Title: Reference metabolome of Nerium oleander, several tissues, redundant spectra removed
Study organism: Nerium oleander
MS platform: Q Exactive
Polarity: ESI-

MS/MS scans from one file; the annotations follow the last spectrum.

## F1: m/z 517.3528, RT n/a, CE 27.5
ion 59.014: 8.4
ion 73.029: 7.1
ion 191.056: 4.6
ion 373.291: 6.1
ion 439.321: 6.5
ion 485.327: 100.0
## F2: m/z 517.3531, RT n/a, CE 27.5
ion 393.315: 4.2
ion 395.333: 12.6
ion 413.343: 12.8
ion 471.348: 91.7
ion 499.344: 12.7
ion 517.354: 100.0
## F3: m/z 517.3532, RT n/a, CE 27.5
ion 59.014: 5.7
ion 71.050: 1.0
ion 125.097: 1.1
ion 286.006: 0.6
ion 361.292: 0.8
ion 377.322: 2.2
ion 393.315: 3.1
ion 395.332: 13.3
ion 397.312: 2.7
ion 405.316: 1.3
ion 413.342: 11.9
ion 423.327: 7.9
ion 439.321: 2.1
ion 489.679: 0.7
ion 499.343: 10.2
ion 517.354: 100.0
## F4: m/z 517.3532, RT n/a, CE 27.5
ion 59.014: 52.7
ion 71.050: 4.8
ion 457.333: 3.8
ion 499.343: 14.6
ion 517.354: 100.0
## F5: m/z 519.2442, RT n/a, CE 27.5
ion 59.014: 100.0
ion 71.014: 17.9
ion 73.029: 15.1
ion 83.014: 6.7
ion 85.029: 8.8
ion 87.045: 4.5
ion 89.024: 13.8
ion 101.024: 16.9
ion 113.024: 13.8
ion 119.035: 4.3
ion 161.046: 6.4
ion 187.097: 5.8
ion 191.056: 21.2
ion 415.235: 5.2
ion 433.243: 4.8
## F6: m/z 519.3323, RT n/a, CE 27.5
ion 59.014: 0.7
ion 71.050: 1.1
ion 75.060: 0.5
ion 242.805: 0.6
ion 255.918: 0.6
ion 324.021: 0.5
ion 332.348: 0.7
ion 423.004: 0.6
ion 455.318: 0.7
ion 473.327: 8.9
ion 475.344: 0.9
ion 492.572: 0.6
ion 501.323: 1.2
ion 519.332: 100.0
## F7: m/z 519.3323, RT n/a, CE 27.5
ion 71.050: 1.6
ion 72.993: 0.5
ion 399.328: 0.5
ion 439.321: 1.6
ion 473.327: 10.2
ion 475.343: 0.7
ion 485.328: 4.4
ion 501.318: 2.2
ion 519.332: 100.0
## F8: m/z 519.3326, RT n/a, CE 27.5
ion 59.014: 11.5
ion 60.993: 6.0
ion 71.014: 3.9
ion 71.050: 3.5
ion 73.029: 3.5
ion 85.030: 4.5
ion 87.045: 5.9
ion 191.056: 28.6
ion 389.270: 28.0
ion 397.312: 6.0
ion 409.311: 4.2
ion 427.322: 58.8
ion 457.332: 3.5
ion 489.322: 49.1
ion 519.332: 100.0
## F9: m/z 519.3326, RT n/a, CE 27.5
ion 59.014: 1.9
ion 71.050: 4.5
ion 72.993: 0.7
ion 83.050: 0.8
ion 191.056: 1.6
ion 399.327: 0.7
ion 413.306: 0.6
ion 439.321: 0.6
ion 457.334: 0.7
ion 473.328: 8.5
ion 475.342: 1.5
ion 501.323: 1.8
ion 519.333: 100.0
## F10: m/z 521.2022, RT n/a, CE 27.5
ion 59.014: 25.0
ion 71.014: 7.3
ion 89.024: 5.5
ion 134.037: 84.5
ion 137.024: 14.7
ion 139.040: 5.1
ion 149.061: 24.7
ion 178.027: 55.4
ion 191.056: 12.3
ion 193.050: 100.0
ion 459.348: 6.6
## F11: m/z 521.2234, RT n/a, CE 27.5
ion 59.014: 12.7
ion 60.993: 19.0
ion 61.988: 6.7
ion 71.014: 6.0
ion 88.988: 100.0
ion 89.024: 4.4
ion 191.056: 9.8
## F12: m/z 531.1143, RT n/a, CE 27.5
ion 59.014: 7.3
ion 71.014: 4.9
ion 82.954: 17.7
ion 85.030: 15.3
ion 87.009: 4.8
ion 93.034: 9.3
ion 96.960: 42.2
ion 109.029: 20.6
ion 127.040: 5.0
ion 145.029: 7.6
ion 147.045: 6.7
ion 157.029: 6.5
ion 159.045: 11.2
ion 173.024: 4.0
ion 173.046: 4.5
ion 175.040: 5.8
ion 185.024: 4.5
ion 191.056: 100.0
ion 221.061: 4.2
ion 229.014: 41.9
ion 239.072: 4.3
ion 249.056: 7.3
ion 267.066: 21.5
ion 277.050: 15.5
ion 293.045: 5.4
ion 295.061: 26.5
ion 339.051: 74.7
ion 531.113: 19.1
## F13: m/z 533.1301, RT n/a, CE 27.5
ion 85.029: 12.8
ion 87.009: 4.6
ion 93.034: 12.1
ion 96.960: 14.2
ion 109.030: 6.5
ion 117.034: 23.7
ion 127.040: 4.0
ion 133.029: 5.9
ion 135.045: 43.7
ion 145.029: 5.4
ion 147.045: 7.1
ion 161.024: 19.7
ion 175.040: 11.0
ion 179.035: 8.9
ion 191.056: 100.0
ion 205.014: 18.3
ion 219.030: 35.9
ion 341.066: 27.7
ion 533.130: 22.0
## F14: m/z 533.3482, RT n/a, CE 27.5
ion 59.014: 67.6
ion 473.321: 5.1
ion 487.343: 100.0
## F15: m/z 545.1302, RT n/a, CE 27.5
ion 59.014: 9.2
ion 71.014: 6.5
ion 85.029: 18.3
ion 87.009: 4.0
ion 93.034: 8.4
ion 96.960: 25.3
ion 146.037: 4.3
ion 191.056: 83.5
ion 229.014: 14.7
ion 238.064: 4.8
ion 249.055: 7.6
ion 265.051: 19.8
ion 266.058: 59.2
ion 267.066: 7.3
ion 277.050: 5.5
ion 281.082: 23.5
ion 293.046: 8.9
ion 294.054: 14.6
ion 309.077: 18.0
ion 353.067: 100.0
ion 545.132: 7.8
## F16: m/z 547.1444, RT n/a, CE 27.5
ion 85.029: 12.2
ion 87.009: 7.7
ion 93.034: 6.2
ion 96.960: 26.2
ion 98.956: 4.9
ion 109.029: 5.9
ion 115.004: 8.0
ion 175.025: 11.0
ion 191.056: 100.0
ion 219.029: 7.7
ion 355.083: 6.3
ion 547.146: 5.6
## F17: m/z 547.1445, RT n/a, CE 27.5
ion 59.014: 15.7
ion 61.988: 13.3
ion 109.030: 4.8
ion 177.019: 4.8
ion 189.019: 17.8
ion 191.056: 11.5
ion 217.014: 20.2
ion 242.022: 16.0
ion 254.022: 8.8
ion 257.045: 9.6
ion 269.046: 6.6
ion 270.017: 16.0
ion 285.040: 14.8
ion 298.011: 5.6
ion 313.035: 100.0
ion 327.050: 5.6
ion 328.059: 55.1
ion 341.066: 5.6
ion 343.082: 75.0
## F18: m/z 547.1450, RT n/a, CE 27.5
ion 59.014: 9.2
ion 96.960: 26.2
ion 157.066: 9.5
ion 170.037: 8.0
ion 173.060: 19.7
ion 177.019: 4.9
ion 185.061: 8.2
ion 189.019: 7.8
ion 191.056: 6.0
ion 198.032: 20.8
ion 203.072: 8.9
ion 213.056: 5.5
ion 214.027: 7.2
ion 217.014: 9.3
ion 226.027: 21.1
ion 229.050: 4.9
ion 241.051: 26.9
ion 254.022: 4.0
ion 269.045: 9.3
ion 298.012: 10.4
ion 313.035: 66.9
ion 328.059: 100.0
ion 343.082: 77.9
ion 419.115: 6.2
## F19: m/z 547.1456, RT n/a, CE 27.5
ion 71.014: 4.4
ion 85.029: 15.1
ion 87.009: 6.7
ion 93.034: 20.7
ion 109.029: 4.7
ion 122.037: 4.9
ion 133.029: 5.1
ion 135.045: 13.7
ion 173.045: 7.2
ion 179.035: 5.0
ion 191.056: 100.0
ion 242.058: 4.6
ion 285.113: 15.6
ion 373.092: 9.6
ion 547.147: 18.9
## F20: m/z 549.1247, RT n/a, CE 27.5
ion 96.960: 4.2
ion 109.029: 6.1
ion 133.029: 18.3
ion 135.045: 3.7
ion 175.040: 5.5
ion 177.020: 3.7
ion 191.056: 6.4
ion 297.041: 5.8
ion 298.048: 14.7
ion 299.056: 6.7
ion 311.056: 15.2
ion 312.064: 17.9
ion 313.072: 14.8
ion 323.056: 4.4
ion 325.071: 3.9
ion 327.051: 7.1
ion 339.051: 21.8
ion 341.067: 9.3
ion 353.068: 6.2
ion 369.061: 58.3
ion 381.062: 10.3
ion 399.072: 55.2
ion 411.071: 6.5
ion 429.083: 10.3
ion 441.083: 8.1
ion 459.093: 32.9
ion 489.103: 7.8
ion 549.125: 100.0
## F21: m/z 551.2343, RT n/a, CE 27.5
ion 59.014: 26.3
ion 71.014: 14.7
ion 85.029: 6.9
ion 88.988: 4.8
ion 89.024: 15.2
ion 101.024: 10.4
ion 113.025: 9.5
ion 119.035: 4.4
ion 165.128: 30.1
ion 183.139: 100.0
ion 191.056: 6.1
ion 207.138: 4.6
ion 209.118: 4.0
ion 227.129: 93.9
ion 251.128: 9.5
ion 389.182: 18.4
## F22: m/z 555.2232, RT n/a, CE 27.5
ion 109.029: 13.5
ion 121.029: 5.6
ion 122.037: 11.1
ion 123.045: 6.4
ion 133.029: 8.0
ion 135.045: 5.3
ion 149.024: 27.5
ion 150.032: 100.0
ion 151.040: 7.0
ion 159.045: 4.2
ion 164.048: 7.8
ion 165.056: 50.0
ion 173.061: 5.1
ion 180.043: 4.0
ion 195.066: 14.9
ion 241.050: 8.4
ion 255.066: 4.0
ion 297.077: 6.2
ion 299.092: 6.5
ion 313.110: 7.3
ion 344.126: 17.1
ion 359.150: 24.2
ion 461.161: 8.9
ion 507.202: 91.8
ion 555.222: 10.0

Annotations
F1 (517.3528): Composition C31H49O6-; not identified further.
Peak formulas, by exact mass: 485.327 C30H45O5-; 439.321 C29H43O3-; 373.291 C28H37-; 191.056 C7H11O6-; 73.029 C3H5O2-; 59.014 C2H3O2-
F2 (517.3531): Composition C31H49O6-; not identified further. Class: Prenol lipids.
Peak formulas, by exact mass: 517.354 C31H49O6- (precursor); 499.344 C31H47O5-; 471.348 C30H47O4-; 413.343 C28H45O2-; 395.333 C28H43O-; 393.315 C28H41O-
F3 (517.3532): Composition C31H49O6-; not identified further.
Peak formulas, by exact mass: 517.354 C31H49O6- (precursor); 499.343 C31H47O5-; 439.321 C29H43O3-; 423.327 C29H43O2-; 413.342 C28H45O2-; 405.316 C29H41O-; 397.312 C27H41O2-; 395.332 C28H43O-; 393.315 C28H41O-; 125.097 C8H13O-; 71.050 C4H7O-; 59.014 C2H3O2-
F4 (517.3532): Composition C31H49O6-; not identified further.
Peak formulas, by exact mass: 517.354 C31H49O6- (precursor); 499.343 C31H47O5-; 457.333 C29H45O4-; 71.050 C4H7O-; 59.014 C2H3O2-
F5 (519.2442): C24H39O12-; most likely C24H40O12 as [M-H]-. No structure assigned.
Peak formulas, by exact mass: 433.243 C21H37O9-; 191.056 C7H11O6-; 187.097 C9H15O4-; 161.046 C6H9O5-; 119.035 C4H7O4-; 113.024 C5H5O3-; 101.024 C4H5O3-; 89.024 C3H5O3-; 87.045 C4H7O2-; 85.029 C4H5O2-; 83.014 C4H3O2-; 73.029 C3H5O2-; 71.014 C3H3O2-; 59.014 C2H3O2-
F6 (519.3323): Composition C30H47O7-; not identified further.
Peak formulas, by exact mass: 519.332 C30H47O7- (precursor); 501.323 C30H45O6-; 475.344 C29H47O5-; 473.327 C29H45O5-; 455.318 C29H43O4-; 71.050 C4H7O-; 59.014 C2H3O2-
F7 (519.3323): Composition C30H47O7-; not identified further.
Peak formulas, by exact mass: 519.332 C30H47O7- (precursor); 475.343 C29H47O5-; 473.327 C29H45O5-; 439.321 C29H43O3-; 399.328 C27H43O2-; 72.993 C2HO3-; 71.050 C4H7O-
F8 (519.3326): Composition C30H47O7-; not identified further.
Peak formulas, by exact mass: 519.332 C30H47O7- (precursor); 489.322 C29H45O6-; 457.332 C29H45O4-; 427.322 C28H43O3-; 409.311 C28H41O2-; 397.312 C27H41O2-; 389.270 C24H37O4-; 191.056 C7H11O6-; 87.045 C4H7O2-; 85.030 C4H5O2-; 73.029 C3H5O2-; 71.050 C4H7O-; 71.014 C3H3O2-; 60.993 CHO3-; 59.014 C2H3O2-
F9 (519.3326): Composition C30H47O7-; not identified further.
Peak formulas, by exact mass: 519.333 C30H47O7- (precursor); 501.323 C30H45O6-; 475.342 C29H47O5-; 473.328 C29H45O5-; 439.321 C29H43O3-; 413.306 C27H41O3-; 399.327 C27H43O2-; 191.056 C7H11O6-; 83.050 C5H7O-; 72.993 C2HO3-; 71.050 C4H7O-; 59.014 C2H3O2-
F10 (521.2022): C26H33O11-; most likely C26H34O11 as [M-H]-. No structure assigned.
Peak formulas, by exact mass: 193.050 C10H9O4-; 191.056 C7H11O6-; 178.027 C9H6O4-•; 149.061 C9H9O2-; 139.040 C7H7O3-; 137.024 C7H5O3-; 134.037 C8H6O2-•; 89.024 C3H5O3-; 71.014 C3H3O2-; 59.014 C2H3O2-
F11 (521.2234): The ion is best explained as C23H37O13-.
Peak formulas, by exact mass: 191.056 C7H11O6-; 89.024 C3H5O3-; 88.988 C2HO4-; 71.014 C3H3O2-; 60.993 CHO3-; 59.014 C2H3O2-
F12 (531.1143): C25H23O13-; most likely C25H24O13 as [M-H]-. No structure assigned.
Chance of each structure for C25H24O13 [M-H]-: 0.25 O=C(O)CC1OCC(O)C(O)C1OC(=O)C1=Cc2cc(O)c(O)cc2C(c2ccc(O)c(O)c2)C1C(=O)O; 0.04 O=C(O)C1=Cc2cc(O)c(O)cc2C(c2ccc(O)c(O)c2)C1C(=O)OC1CC(O)(C(=O)O)CC(O)C1O (in silico); 0.71 other
Peak formulas, by exact mass: 531.113 C25H23O13- (precursor); 339.051 C18H11O7-; 295.061 C17H11O5-; 293.045 C17H9O5-; 277.050 C17H9O4-; 267.066 C16H11O4-; 249.056 C16H9O3-; 239.072 C15H11O3-; 221.061 C15H9O2-; 191.056 C7H11O6-; 175.040 C10H7O3-; 173.046 C7H9O5-; 159.045 C10H7O2-; 147.045 C9H7O2-; 145.029 C9H5O2-; 127.040 C6H7O3-; 109.029 C6H5O2-; 93.034 C6H5O-; 87.009 C3H3O3-; 85.030 C4H5O2-; 71.014 C3H3O2-; 59.014 C2H3O2-
F13 (533.1301): Composition C25H25O13-; not identified further. Class: Organooxygen compounds.
Peak formulas, by exact mass: 533.130 C25H25O13- (precursor); 341.066 C18H13O7-; 219.030 C11H7O5-; 191.056 C7H11O6-; 179.035 C9H7O4-; 175.040 C10H7O3-; 161.024 C9H5O3-; 147.045 C9H7O2-; 145.029 C9H5O2-; 135.045 C8H7O2-; 133.029 C8H5O2-; 127.040 C6H7O3-; 117.034 C8H5O-; 109.030 C6H5O2-; 93.034 C6H5O-; 87.009 C3H3O3-; 85.029 C4H5O2-
F14 (533.3482): Composition C31H49O7-; not identified further.
Peak formulas, by exact mass: 487.343 C30H47O5-; 59.014 C2H3O2-
F15 (545.1302): Composition C26H25O13-; not identified further.
Peak formulas, by exact mass: 545.132 C26H25O13- (precursor); 353.067 C19H13O7-; 309.077 C18H13O5-; 294.054 C17H10O5-•; 293.046 C17H9O5-; 281.082 C17H13O4-; 277.050 C17H9O4-; 267.066 C16H11O4-; 266.058 C16H10O4-•; 265.051 C16H9O4-; 249.055 C16H9O3-; 191.056 C7H11O6-; 93.034 C6H5O-; 87.009 C3H3O3-; 85.029 C4H5O2-; 71.014 C3H3O2-; 59.014 C2H3O2-
F16 (547.1444): C26H27O13-; most likely C26H28O13 as [M-H]-. No structure assigned.
Chance of each structure for C26H28O13 [M-H]-: 0.07 COC(CC(=O)OC1(C(=O)O)CC(O)C(O)C(OC(=O)C=Cc2ccc(O)c(O)c2)C1)c1ccc(O)c(O)c1; 0.04 COC(CC(=O)OC1CC(OC(=O)C=Cc2ccc(O)c(O)c2)(C(=O)O)CC(O)C1O)c1ccc(O)c(O)c1; 0.03 COC(=O)C1C(c2ccc(O)c(O)c2)C(C(=O)OC2CC(O)(C(=O)O)CC(O)C2O)C1c1ccc(O)c(O)c1 (in silico); 0.86 other
Peak formulas, by exact mass: 547.146 C26H27O13- (precursor); 355.083 C19H15O7-; 219.029 C11H7O5-; 191.056 C7H11O6-; 175.025 C6H7O6-; 115.004 C4H3O4-; 109.029 C6H5O2-; 93.034 C6H5O-; 87.009 C3H3O3-; 85.029 C4H5O2-
F17 (547.1445): Composition C26H27O13-; not identified further.
Peak formulas, by exact mass: 343.082 C18H15O7-; 341.066 C18H13O7-; 328.059 C17H12O7-•; 327.050 C17H11O7-; 313.035 C16H9O7-; 285.040 C15H9O6-; 269.046 C15H9O5-; 257.045 C14H9O5-; 191.056 C7H11O6-; 177.019 C9H5O4-; 109.030 C6H5O2-; 59.014 C2H3O2-
F18 (547.1450): C26H27O13-; most likely C26H28O13 as [M-H]-. No structure assigned.
Peak formulas, by exact mass: 343.082 C18H15O7-; 328.059 C17H12O7-•; 313.035 C16H9O7-; 269.045 C15H9O5-; 241.051 C14H9O4-; 229.050 C13H9O4-; 213.056 C13H9O3-; 203.072 C12H11O3-; 191.056 C7H11O6-; 185.061 C12H9O2-; 177.019 C9H5O4-; 173.060 C11H9O2-; 157.066 C11H9O-; 59.014 C2H3O2-
F19 (547.1456): Composition C26H27O13-; not identified further. Class: Organooxygen compounds.
Peak formulas, by exact mass: 547.147 C26H27O13- (precursor); 373.092 C19H17O8-; 285.113 C17H17O4-; 191.056 C7H11O6-; 179.035 C9H7O4-; 173.045 C7H9O5-; 135.045 C8H7O2-; 133.029 C8H5O2-; 109.029 C6H5O2-; 93.034 C6H5O-; 87.009 C3H3O3-; 85.029 C4H5O2-; 71.014 C3H3O2-
F20 (549.1247): Composition C25H25O14-; not identified further. Class: Flavonoids.
Peak formulas, by exact mass: 549.125 C25H25O14- (precursor); 489.103 C23H21O12-; 459.093 C22H19O11-; 441.083 C22H17O10-; 429.083 C21H17O10-; 411.071 C21H15O9-; 399.072 C20H15O9-; 381.062 C20H13O8-; 369.061 C19H13O8-; 341.067 C18H13O7-; 339.051 C18H11O7-; 327.051 C17H11O7-; 325.071 C18H13O6-; 323.056 C18H11O6-; 313.072 C17H13O6-; 312.064 C17H12O6-•; 311.056 C17H11O6-; 299.056 C16H11O6-; 298.048 C16H10O6-•; 297.041 C16H9O6-; 191.056 C7H11O6-; 177.020 C9H5O4-; 175.040 C10H7O3-; 135.045 C8H7O2-; 133.029 C8H5O2-; 109.029 C6H5O2-
F21 (551.2343): C24H39O14-; most likely C24H40O14 as [M-H]-. No structure assigned.
Peak formulas, by exact mass: 389.182 C18H29O9-; 251.128 C14H19O4-; 227.129 C12H19O4-; 209.118 C12H17O3-; 207.138 C13H19O2-; 191.056 C7H11O6-; 183.139 C11H19O2-; 165.128 C11H17O-; 119.035 C4H7O4-; 113.025 C5H5O3-; 101.024 C4H5O3-; 89.024 C3H5O3-; 88.988 C2HO4-; 85.029 C4H5O2-; 71.014 C3H3O2-; 59.014 C2H3O2-
F22 (555.2232): C30H35O10-; most likely C30H36O10 as [M-H]-. No structure assigned.
Peak formulas, by exact mass: 555.222 C30H35O10- (precursor); 507.202 C29H31O8-; 461.161 C27H25O7-; 359.150 C20H23O6-; 344.126 C19H20O6-•; 299.092 C17H15O5-; 297.077 C17H13O5-; 255.066 C15H11O4-; 241.050 C14H9O4-; 195.066 C10H11O4-; 173.061 C11H9O2-; 165.056 C9H9O3-; 159.045 C10H7O2-; 151.040 C8H7O3-; 150.032 C8H6O3-•; 149.024 C8H5O3-; 135.045 C8H7O2-; 133.029 C8H5O2-; 123.045 C7H7O2-; 122.037 C7H6O2-•; 121.029 C7H5O2-; 109.029 C6H5O2-
